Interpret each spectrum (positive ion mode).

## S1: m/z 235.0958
strong (>30%): 175.0748 [C11H11O2+ (loss of C2H4O2)] 189.0905 [C12H13O2+ (loss of CH2O2)] 191.0697 [C11H11O3+ (loss of C2H4O)] 217.0852 [C13H13O3+ (loss of H2O)] 235.0959 [precursor]
medium (5-30%): 161.0595 [C10H9O2+ (loss of C3H6O2)] 161.0956 [C11H13O+ (loss of C2H2O3)] 174.0670 [C11H10O2+•] 185.0593 [C12H9O2+ (loss of CH6O2)] 193.0490 [C10H9O4+ (loss of C3H6)] 207.0646 [C11H11O4+ (loss of C2H4)] 217.0488 218.0891 229.0012
weak (<5%): 81.0696 [C6H9+] 83.0489 86.0597 93.0696 [C7H9+] 95.0854 [C7H11+] 109.0282 [C6H5O2+] 129.0699 151.0383 179.1056 185.0119 189.0553 193.9294 210.9908 211.9399
ID: C13H15O4+; most likely C13H14O4 as [M+H]+. No structure assigned. Confidence 0.81. tR 30 s.

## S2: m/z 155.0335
strong (>30%): 127.0386 [C6H7O3+ (loss of CO)] 137.0229 [C7H5O3+ (loss of H2O)]
medium (5-30%): 109.0280 [C6H5O2+ (loss of CH2O2)] 113.9633 138.0262 155.0333 [precursor]
weak (<5%): 72.9369 128.0420 131.9739
ID: C7H7O4+; most likely C7H6O4 as [M+H]+. No structure assigned. Confidence 0.99. tR 18 s.
Candidates for C7H6O4 [M+H]+, with the chance of each: 0.13 Xylaric acid, O=C(O)Cc1coccc1=O | 0.87 something else

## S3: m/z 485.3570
strong (>30%): 102.0911 [C5H12NO+] 184.1691 [C11H22NO+] 485.3571 [precursor]
medium (5-30%): 84.0805 [C5H10N+] 123.1166 [C9H15+] 128.1066 [C7H14NO+] 185.1726 202.1069 [C9H16NO4+] 302.1951 [C15H28NO5+] 385.2682 [C20H37N2O5+]
weak (<5%): 81.0697 103.0943 285.1800 345.2365
ID: C26H49N2O6+; most likely C26H48N2O6 as [M+H]+. No structure assigned. Confidence 0.98. tR 18 s.
Candidates for C26H48N2O6 [M+H]+, with the chance of each: 0.49 CC1(C)CC(OC(=O)CCC(=O)OC2CC(C)(C)N(CCO)C(C)(C)C2)CC(C)(C)N1CCO | 0.05 CCON1C(C)(C)CC(OC(=O)CCC(=O)OC2CC(C)(C)N(OCC)C(C)(C)C2)CC1(C)C | 0.46 something else

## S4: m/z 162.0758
strong (>30%): 102.0547 [C4H8NO2+ (loss of C2H4O2)] 144.0651 [C6H10NO3+ (loss of H2O)]
medium (5-30%): 55.0180 [C3H3O+] 69.0334 [C4H5O+ (loss of C2H7NO3)] 70.0650 [C4H8N+ (loss of C2H4O4)] 71.0490 [C4H7O+ (loss of C2H5NO3)] 72.0442 [C3H6NO+ (loss of C3H6O3)] 74.0599 [C3H8NO+ (loss of C3H4O3)] 79.0540 81.0697 83.0489 [C5H7O+ (loss of CH5NO3)] 90.0547 [C3H8NO2+ (loss of C3H4O2)] 91.0539 93.0332 93.0696 95.0489 97.0645 105.0696 107.0488 107.0852 113.0593 117.0695 120.0442 121.0645 126.0546 [C6H8NO2+ (loss of 2 H2O)] 133.0645 135.0801 145.0643
ID: C6H12NO4+; most likely C6H11NO4 as [M+H]+. No structure assigned. Confidence 0.83. tR 22 s.

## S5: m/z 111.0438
strong (>30%): 55.0180 [C3H3O+ (loss of C3H4O)] 55.0544 [C4H7+ (loss of C2O2)] 65.0386 [C5H5+ (loss of CH2O2)] 67.0542 [C5H7+ (loss of CO2)] 83.0489 [C5H7O+ (loss of CO)] 83.0600 111.0437 [precursor]
medium (5-30%): 68.0494 82.0650 87.0038 91.0540 93.0333 [C6H5O+ (loss of H2O)] 93.0444 93.0696
weak (<5%): 53.0388 56.0497 68.0574 69.0334 [C4H5O+ (loss of C2H2O)] 69.0447 70.0650 82.0523 84.0521 88.0040 92.0491 94.0285 94.0525 95.0238 95.0489
ID: Composition C6H7O2+; not identified further. Confidence 0.98. tR 18 s.

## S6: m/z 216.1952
strong (>30%): 116.1066 [C6H14NO+] 216.1951 [precursor]
medium (5-30%): 76.0755 [C3H10NO+]
weak (<5%): 57.0700 [C4H9+] 72.0806 [C4H10N+] 85.0645 [C5H9O+] 117.1100 123.1164 [C9H15+ (loss of C3H11NO2)] 160.1327
ID: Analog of 4-Hydroxy-1-(2-hydroxyethyl)-2,2,6,6-tetramethylpiperidine (CC1(C)CC(O)CC(C)(C)N1CCO); mass difference +14.0157, +CH2. That gives C12H25NO2 ([M+H]+). The formula is firmer than the structure. tR 27 s.

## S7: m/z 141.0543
strong (>30%): 55.0180 [C3H3O+ (loss of C4H6O2)] 67.0542 [C5H7+ (loss of C2H2O3)] 71.0490 [C4H7O+ (loss of C3H2O2)] 83.0489 [C5H7O+ (loss of C2H2O2)] 95.0489 [C6H7O+ (loss of CH2O2)] 97.0282 [C5H5O2+ (loss of C2H4O)] 111.0438 [C6H7O2+ (loss of CH2O)] 113.0594 [C6H9O2+ (loss of CO)] 122.0597 123.0437 [C7H7O2+ (loss of H2O)] 141.0548 [precursor]
medium (5-30%): 55.0544 [C4H7+ (loss of C3H2O3)] 65.0385 [C5H5+ (loss of C2H4O3)] 69.0334 [C4H5O+ (loss of C3H4O2)] 74.0962 79.0540 [C6H7+ (loss of CH2O3)] 81.0333 [C5H5O+ (loss of C2H4O2)] 93.0332 [C6H5O+ (loss of CH4O2)] 95.0853 99.0438 [C5H7O2+ (loss of C2H2O)] 100.0392 105.0332 [C7H5O+ (loss of 2 H2O)] 113.9634 127.0389 [C6H7O3+ (loss of CH2)]
weak (<5%): 81.0696 85.0282 [C4H5O2+ (loss of C3H4O)] 97.0646 [C6H9O+ (loss of CO2)] 131.9739
ID: Composition C7H9O3+; not identified further. Confidence 0.99. tR 16 s.

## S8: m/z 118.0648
strong (>30%): 91.0540 [C7H7+ (loss of HCN)] 118.0648 [precursor]
medium (5-30%): 53.0388 [C4H5+ (loss of C4H3N)] 57.0336 72.0806 95.0489
weak (<5%): 55.0180 55.0544 57.0701 58.0653 59.0731 60.0444 65.0386 69.0335 71.0491 99.0439 100.0752 100.1117 105.0448 115.0540
ID: Composition C8H8N+; not identified further. Confidence 1.00. tR 25 s.

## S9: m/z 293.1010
strong (>30%): 257.0802 [C15H13O4+ (loss of 2 H2O)] 275.0907 [C15H15O5+ (loss of H2O)]
medium (5-30%): 118.0860 123.1165 136.0615 193.1380 201.0905 [C13H13O2+ (loss of C2H4O4)] 202.0593 202.1078 213.0910 [C14H13O2+ (loss of CH4O4)] 229.0854 [C14H13O3+ (loss of CH2O2 + H2O)] 231.1009 [C14H15O3+ (loss of CH2O3)] 239.0696 [C15H11O3+ (loss of 3 H2O)] 258.0834
weak (<5%): 69.0334 [C4H5O+] 81.0698 85.0283 102.0911 175.1189 197.0597 [C13H9O2+ (loss of C2H8O4)] 198.0667 203.1062 [C13H15O2+ (loss of C2H2O4)] 211.0752 [C14H11O2+ (loss of CH6O4)] 215.0691 [C13H11O3+ (loss of C2H6O3)] 230.0892 247.0957 264.1087 276.0918
ID: Tentative: Altenuene (C15H16O6, [M+H]+), COc1cc(O)c2c(c1)C1=CC(O)C(O)CC1(C)OC2=O, or a close isomer. tR 16 s.

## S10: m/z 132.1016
strong (>30%): 86.0962 [C5H12N+ (loss of CH2O2)]
medium (5-30%): 69.0698 [C5H9+ (loss of CH5NO2)] 105.0696 132.1015 [precursor]
weak (<5%): 71.0490 86.0599 87.0995 90.0547 91.0539 97.0281 115.0386
ID: C6H14NO2+; most likely C6H13NO2 as [M+H]+. No structure assigned. Confidence 0.99. tR 19 s.
Candidates for C6H13NO2 [M+H]+, with the chance of each: 0.15 Leucine, CC(C)CC(N)C(=O)O | 0.04 Isoleucine, CCC(C)C(N)C(=O)O | 0.04 Norleucine, CCCCC(N)C(=O)O | 0.77 something else

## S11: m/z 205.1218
strong (>30%): 85.0282 [C4H5O2+] 93.0696 [C7H9+] 105.0697 [C8H9+] 107.0853 [C8H11+ (loss of C5H6O2)] 117.0696 [C9H9+ (loss of C4H8O2)] 121.0646 [C8H9O+ (loss of C5H8O)] 121.1008 [C9H13+ (loss of C4H4O2)] 131.0852 [C10H11+ (loss of C3H6O2)] 145.0644 [C10H9O+ (loss of C3H8O)] 145.1008 [C11H13+ (loss of C2H4O2)] 159.1163 [C12H15+ (loss of CH2O2)] 177.0541 177.0903 [C11H13O2+ (loss of C2H4)] 187.1112 [C13H15O+ (loss of H2O)] 188.0335 205.1213 [precursor]
medium (5-30%): 79.0541 [C6H7+] 81.0334 [C5H5O+] 81.0696 [C6H9+] 91.0538 [C7H7+] 119.0853 [C9H11+ (loss of C4H6O2)] 135.1166 [C10H15+ (loss of C3H2O2)] 149.0594 [C9H9O2+ (loss of C4H8)] 149.0959 [C10H13O+ (loss of C3H4O)] 149.1320 [C11H17+ (loss of C2O2)] 159.0802 [C11H11O+ (loss of C2H6O)] 163.0750 [C10H11O2+ (loss of C3H6)] 187.0749
ID: Composition C13H17O2+; not identified further. Confidence 1.00. tR 12 s.

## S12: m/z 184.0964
strong (>30%): 125.0593 [C7H9O2+ (loss of C2H5NO)] 139.0386 [C7H7O3+ (loss of C2H7N)] 139.0750 [C8H11O2+ (loss of CH3NO)] 184.0962 [precursor]
medium (5-30%): 67.0542 [C5H7+] 79.0540 [C6H7+] 81.0696 [C6H9+] 93.0696 [C7H9+ (loss of C2H5NO3)] 97.0645 [C6H9O+ (loss of C3H5NO2)] 102.0911 [C5H12NO+ (loss of C4H2O2)] 121.1008 124.0754 [C7H10NO+ (loss of C2H4O2)] 125.0230 [C6H5O3+ (loss of C3H9N)] 148.0751 [C9H10NO+ (loss of 2 H2O)] 151.0722 157.0854 [C8H13O3+ (loss of HCN)] 166.0493 166.0855 [C9H12NO2+ (loss of H2O)] 167.0697 [C9H11O3+ (loss of NH3)] 167.1060
weak (<5%): 83.0489 [C5H7O+] 85.0282 [C4H5O2+ (loss of C5H9NO)] 95.0852 [C7H11+ (loss of C2H3NO3)] 121.0645 [C8H9O+ (loss of CH5NO2)] 123.1164 142.0492 [C6H8NO3+ (loss of C3H6)] 142.0858 [C7H12NO2+ (loss of C2H2O)] 165.0904
ID: C9H14NO3+; most likely C9H13NO3 as [M+H]+. No structure assigned. Confidence 0.89. tR 27 s.
Candidates for C9H13NO3 [M+H]+, with the chance of each: 0.19 3-Aipta, CC(=O)C1=C(O)C(C(C)C)NC1=O | 0.81 something else

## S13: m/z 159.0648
strong (>30%): 83.0489 [C5H7O+ (loss of C2H4O3)] 111.0437 [C6H7O2+ (loss of CH4O2)] 113.0593 [C6H9O2+ (loss of CH2O2)]
medium (5-30%): 55.0180 [C3H3O+] 56.9649 67.0542 [C5H7+ (loss of C2H4O4)] 71.0490 [C4H7O+ (loss of C3H4O3)] 73.0282 [C3H5O2+ (loss of C4H6O2)] 81.0332 [C5H5O+ (loss of C2H6O3)] 85.0281 [C4H5O2+ (loss of C3H6O2)] 95.0489 [C6H7O+ (loss of CH2O2 + H2O)] 97.0281 [C5H5O2+ (loss of C2H6O2)] 99.0438 [C5H7O2+ (loss of C2H4O2)] 112.0471 115.0042 123.0436 [C7H7O2+ (loss of 2 H2O)] 124.0095 127.0386 [C6H7O3+ (loss of CH4O)] 137.0230 141.0542 [C7H9O3+ (loss of H2O)] 142.0318 159.0648 [precursor]
weak (<5%): 55.0544 69.0334 97.9911 100.0212 113.9633 116.0013
ID: Composition C7H11O4+; not identified further. Confidence 1.00. tR 27 s.

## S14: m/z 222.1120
strong (>30%): 58.0653 [C3H8N+] 119.0489 [C8H7O+] 122.0540 178.1222 [C11H16NO+ (loss of CO2)] 222.1112 [precursor]
medium (5-30%): 81.0333 [C5H5O+] 82.0230 86.0598 [C4H8NO+] 91.0540 [C7H7+] 93.0697 [C7H9+] 97.0884 111.0438 [C6H7O2+] 117.0695 [C9H9+] 127.0387 [C6H7O3+ (loss of C6H9N)] 133.0313 135.0437 [C8H7O2+ (loss of C4H9NO)] 135.0801 [C9H11O+ (loss of C3H5NO2)] 141.0544 [C7H9O3+ (loss of C5H7N)] 145.0643 [C10H9O+ (loss of C2H7NO2)] 149.0228 [C8H5O3+ (loss of C4H11N)] 155.0334 163.0387 [C9H7O3+ (loss of C3H9N)] 163.0751 [C10H11O2+ (loss of C2H5NO)] 175.0748 [C11H11O2+ (loss of CH5NO)] 180.1015 [C10H14NO2+ (loss of C2H2O)] 181.0468 181.0855 [C10H13O3+ (loss of C2H3N)] 205.0851 [C12H13O3+ (loss of NH3)]
ID: Composition C12H16NO3+; not identified further. Confidence 1.00. tR 24 s.

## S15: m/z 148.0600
strong (>30%): 84.0442 [C4H6NO+ (loss of CH2O2 + H2O)] 102.0547 [C4H8NO2+ (loss of CH2O2)] 130.0495 [C5H8NO3+ (loss of H2O)]
medium (5-30%): 85.0645 130.0860 148.0600 [precursor]
weak (<5%): 70.0650 84.0805 85.0282 85.0474 91.0539 93.0697 103.0534 105.0695 119.0851 121.0643 130.0971 131.0523
ID: C5H9NO4, seen as [M+H]+; assigned to glutamic acid, NC(CCC(=O)O)C(=O)O. Confidence 0.91. tR 19 s.
Candidates for C5H9NO4 [M+H]+, with the chance of each: 0.91 glutamic acid, NC(CCC(=O)O)C(=O)O | 0.09 something else

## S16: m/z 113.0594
strong (>30%): 67.0542 [C5H7+ (loss of CH2O2)] 69.0334 [C4H5O+ (loss of C2H4O)] 71.0490 [C4H7O+ (loss of C2H2O)] 95.0489 [C6H7O+ (loss of H2O)] 113.0594 [precursor]
medium (5-30%): 57.0336 [C3H5O+ (loss of C3H4O)] 68.0494 70.0286 72.9370 83.0489 [C5H7O+ (loss of CH2O)] 85.0282 [C4H5O2+ (loss of C2H4)] 85.0646 [C5H9O+ (loss of CO)] 90.9475 96.0077 96.0805
weak (<5%): 55.0180 [C3H3O+ (loss of C3H6O)] 55.0544 [C4H7+ (loss of C2H2O2)] 57.0700 [C4H9+ (loss of C2O2)] 65.0386 [C5H5+ (loss of CH4O2)] 69.0698 [C5H9+ (loss of CO2)] 70.0650 79.0540 84.0523 94.0285 94.0729 95.0127 95.0852 108.9581
ID: Composition C6H9O2+; not identified further. Confidence 1.00. tR 29 s.
Candidates for C6H10O3 [M+H-H2O]+, with the chance of each: 0.14 (Hydroxyethyl)methacrylate, C=C(C)C(=O)OCCO | 0.86 something else

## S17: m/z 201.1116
strong (>30%): 147.0800 [C10H11O+ (loss of 3 H2O)] 165.0906 [C10H13O2+ (loss of 2 H2O)] 183.1014 [C10H15O3+ (loss of H2O)] 201.1114 [precursor]
medium (5-30%): 67.0551 79.0549 [C6H7+] 81.0706 [C6H9+] 91.0539 [C7H7+] 93.0697 [C7H9+] 95.0853 [C7H11+] 97.0646 [C6H9O+] 102.0911 109.1009 [C8H13+ (loss of C2H4O4)] 119.0852 [C9H11+ (loss of CH6O4)] 121.0644 [C8H9O+ (loss of C2H8O3)] 121.1009 [C9H13+ (loss of CH4O4)] 123.0437 [C7H7O2+ (loss of C3H10O2)] 123.0800 [C8H11O+ (loss of C2H6O3)] 131.9739 137.0958 [C9H13O+ (loss of CH2O2 + H2O)] 141.0541 [C7H9O3+ (loss of C3H8O)] 166.0940
weak (<5%): 62.0610 71.0499 137.0230 149.9845 155.0959 177.9791
ID: C10H17O4+; most likely C10H16O4 as [M+H]+. No structure assigned. Confidence 0.91. tR 26 s.

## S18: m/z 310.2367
strong (>30%): 67.0542 [C5H7+] 81.0697 [C6H9+] 292.2262 [C18H30NO2+ (loss of H2O)] 293.2091 310.2369 [precursor]
medium (5-30%): 55.0545 [C4H7+] 57.0700 [C4H9+] 69.0697 [C5H9+] 71.0854 [C5H11+] 79.0540 [C6H7+] 83.0853 [C6H11+] 93.0696 [C7H9+] 95.0852 [C7H11+] 97.0644 [C6H9O+] 97.1010 [C7H13+] 99.0801 [C6H11O+] 105.0694 [C8H9+] 107.0854 [C8H11+] 109.1009 [C8H13+] 121.1006 [C9H13+] 123.1160 [C9H15+] 125.0957 [C8H13O+] 133.1009 [C10H13+] 135.1160 [C10H15+] 136.0615 149.1324 [C11H17+] 275.1996 [C18H27O2+ (loss of H2O + NH3)] 291.1948
ID: Composition C18H32NO3+; not identified further. Confidence 1.00. tR 12 s.

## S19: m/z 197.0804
strong (>30%): 125.0229 [C6H5O3+ (loss of C4H8O)] 125.0593 [C7H9O2+ (loss of C3H4O2)] 137.0593 [C8H9O2+ (loss of C2H4O2)] 139.0385 [C7H7O3+ (loss of C3H6O)] 142.0494 153.0904 [C9H13O2+ (loss of CO2)] 181.0853 197.0802 [precursor]
medium (5-30%): 57.0700 [C4H9+] 81.0696 [C6H9+] 83.0124 [C4H3O2+] 86.0961 95.0488 [C6H7O+] 97.0281 [C5H5O2+] 100.0390 109.0644 [C7H9O+ (loss of C3H4O3)] 111.0800 [C7H11O+ (loss of C3H2O3)] 115.0386 [C5H7O3+ (loss of C5H6O)] 124.0389 125.0956 [C8H13O+ (loss of C2O3)] 135.0800 [C9H11O+ (loss of CH2O3)] 138.0909 139.0749 [C8H11O2+ (loss of C2H2O2)] 143.0334 [C6H7O4+ (loss of C4H6)] 151.0749 [C9H11O2+ (loss of CH2O2)] 156.1014 171.1009 180.1012
ID: Composition C10H13O4+; not identified further. Confidence 0.99. tR 11 s.

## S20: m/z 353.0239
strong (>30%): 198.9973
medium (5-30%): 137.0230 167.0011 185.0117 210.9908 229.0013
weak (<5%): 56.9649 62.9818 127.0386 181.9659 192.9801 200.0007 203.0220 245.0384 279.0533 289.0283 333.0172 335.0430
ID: No confident match or formula. tR 25 s.

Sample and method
Organism or sample type: Alternaria
Mass spectrometer: Q Exactive
Sample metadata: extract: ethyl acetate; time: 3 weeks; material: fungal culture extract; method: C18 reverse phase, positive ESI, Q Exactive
Data set: Chemical and Genetic Fungal Diversity
